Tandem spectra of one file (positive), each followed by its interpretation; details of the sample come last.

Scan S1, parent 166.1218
80.0497 / 21.8 = C5H6N+ (C5H10O lost)
81.0563 / 13.4
84.9590 / 42.9
109.0512 / 100.0 = C6H7NO+•
110.0557 / 4.0
122.0611 / 6.0
166.1218 / 54.0 = C10H16NO+ precursor
Which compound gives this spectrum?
The ion is C10H16NO+. tR 3.5 min.

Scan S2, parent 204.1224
84.0813 / 13.9 = C5H10N+ (C4H8O4 lost)
85.0281 / 100.0 = C4H5O2+ (C5H13NO2 lost)
85.0646 / 3.6
102.0917 / 13.8 = C5H12NO+ (C4H6O3 lost)
144.1004 / 6.5 = C7H14NO2+ (C2H4O2 lost)
202.1796 / 7.0
204.1239 / 3.4 = C9H18NO4+ precursor
What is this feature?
The ion is C9H18NO4+. tR 0.3 min.

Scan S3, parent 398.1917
93.0466 / 5.7
95.0605 / 6.5 = C5H7N2+
110.0709 / 83.5 = C5H8N3+
111.0556 / 3.2
111.0706 / 4.9
156.0762 / 22.3 = C6H10N3O2+
263.1750 / 10.8 = C15H23N2O2+ (C3H5NO5 lost)
272.1772 / 3.3
275.1717 / 3.0
290.1879 / 11.8
291.1877 / 3.4
307.1594 / 2.6
308.1957 / 61.6 = C16H26N3O3+ (C2H2O4 lost)
309.1973 / 8.8
310.2089 / 3.5 = C16H28N3O3+ (C2O4 lost)
334.1781 / 6.2
352.1867 / 79.3 = C17H26N3O5+ (CH2O2 lost)
353.1812 / 8.9
354.2008 / 19.6 = C17H28N3O5+ (CO2 lost)
355.2021 / 4.7
398.1914 / 100.0 = C18H28N3O7+ precursor
What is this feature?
C18H28N3O7+; most likely C18H27N3O7 as [M+H]+. No structure assigned. tR 2.9 min.
Candidates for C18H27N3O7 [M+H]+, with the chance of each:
O=C(CCCCCCCCC(C(=O)O)C(=O)O)NC(Cc1cnc[nH]1)C(=O)O (in silico) 0.17
other 0.83

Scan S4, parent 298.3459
79.0546 / 4.8
81.0688 / 4.9
95.0853 / 6.2
109.0998 / 5.0
121.0999 / 7.0
158.1899 / 13.5 = C10H24N+ (C10H20 lost)
186.2196 / 17.3 = C12H28N+ (C8H16 lost)
298.3466 / 100.0 = C20H44N+ precursor
Identity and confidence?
The ion is C20H44N+. Likely class: Organonitrogen compounds. tR 7.4 min.

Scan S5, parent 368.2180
83.0601 / 3.4 = C4H7N2+
95.0592 / 8.9 = C5H7N2+
110.0705 / 93.0 = C5H8N3+
111.0758 / 5.8
112.0854 / 4.4 = C5H10N3+
119.0857 / 3.6
135.1155 / 3.5
156.0773 / 36.0
195.1380 / 3.6
295.1994 / 2.8
304.2021 / 5.5
322.2122 / 76.9 = C17H28N3O3+ (CH2O2 lost)
323.2126 / 19.9
324.2249 / 6.2 = C17H30N3O3+ (CO2 lost)
368.2162 / 100.0 = C18H30N3O5+ precursor
Annotation?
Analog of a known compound (CCCCCCCC(C)NC(Cc1cnc[nH]1)C(=O)O); mass difference +86.0004, +C3H2O3. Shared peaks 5, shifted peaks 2. Ion C18H30N3O5+, neutral C18H29N3O5. The link is tentative. tR 3.3 min.

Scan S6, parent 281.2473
67.0542 / 14.8 = C5H7+
69.0708 / 19.3
79.0551 / 17.1
81.0696 / 54.7 = C6H9+
83.0859 / 47.8 = C6H11+ (C12H22O2 lost)
85.0637 / 10.3 = C5H9O+ (C13H24O lost)
91.0540 / 19.7 = C7H7+ (C11H26O2 lost)
93.0700 / 41.8 = C7H9+ (C11H24O2 lost)
95.0851 / 100.0 = C7H11+ (C11H22O2 lost)
97.0644 / 17.8 = C6H9O+ (C12H24O lost)
97.1007 / 56.2 = C7H13+ (C11H20O2 lost)
105.0691 / 25.3 = C8H9+ (C10H24O2 lost)
107.0839 / 40.2 = C8H11+ (C10H22O2 lost)
109.0640 / 16.3 = C7H9O+ (C11H24O lost)
109.1004 / 64.8 = C8H13+ (C10H20O2 lost)
119.0850 / 36.5 = C9H11+ (C9H22O2 lost)
121.1015 / 29.8 = C9H13+ (C9H20O2 lost)
123.1159 / 22.1 = C9H15+ (C9H18O2 lost)
125.0944 / 8.2 = C8H13O+ (C10H20O lost)
133.1006 / 62.6 = C10H13+ (C8H20O2 lost)
135.1176 / 11.7
137.0939 / 14.0
137.1315 / 19.1 = C10H17+ (C8H16O2 lost)
147.1163 / 46.8 = C11H15+ (C7H18O2 lost)
149.1323 / 13.1 = C11H17+ (C7H16O2 lost)
151.1163 / 9.2
151.1470 / 15.0 = C11H19+ (C7H14O2 lost)
161.1303 / 30.0
162.1371 / 7.7
163.1492 / 9.4
175.1484 / 26.8
177.1617 / 8.3 = C13H21+ (C5H12O2 lost)
189.1641 / 10.7
193.1572 / 10.4 = C13H21O+ (C5H12O lost)
245.2236 / 16.2 = C18H29+ (2 H2O lost)
263.2341 / 9.1 = C18H31O+ (H2O lost)
Which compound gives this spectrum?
The ion is C18H33O2+. Likely class: Fatty Acyls. tR 8.6 min.

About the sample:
Organism: Homo sapiens
Mass spectrometer: maXis
Preparation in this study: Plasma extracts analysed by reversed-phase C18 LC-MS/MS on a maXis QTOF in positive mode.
This injection: material: blood plasma; method: C18 reversed phase, positive mode, maXis QTOF
Title: ONR - Human-Plasma - QTOF
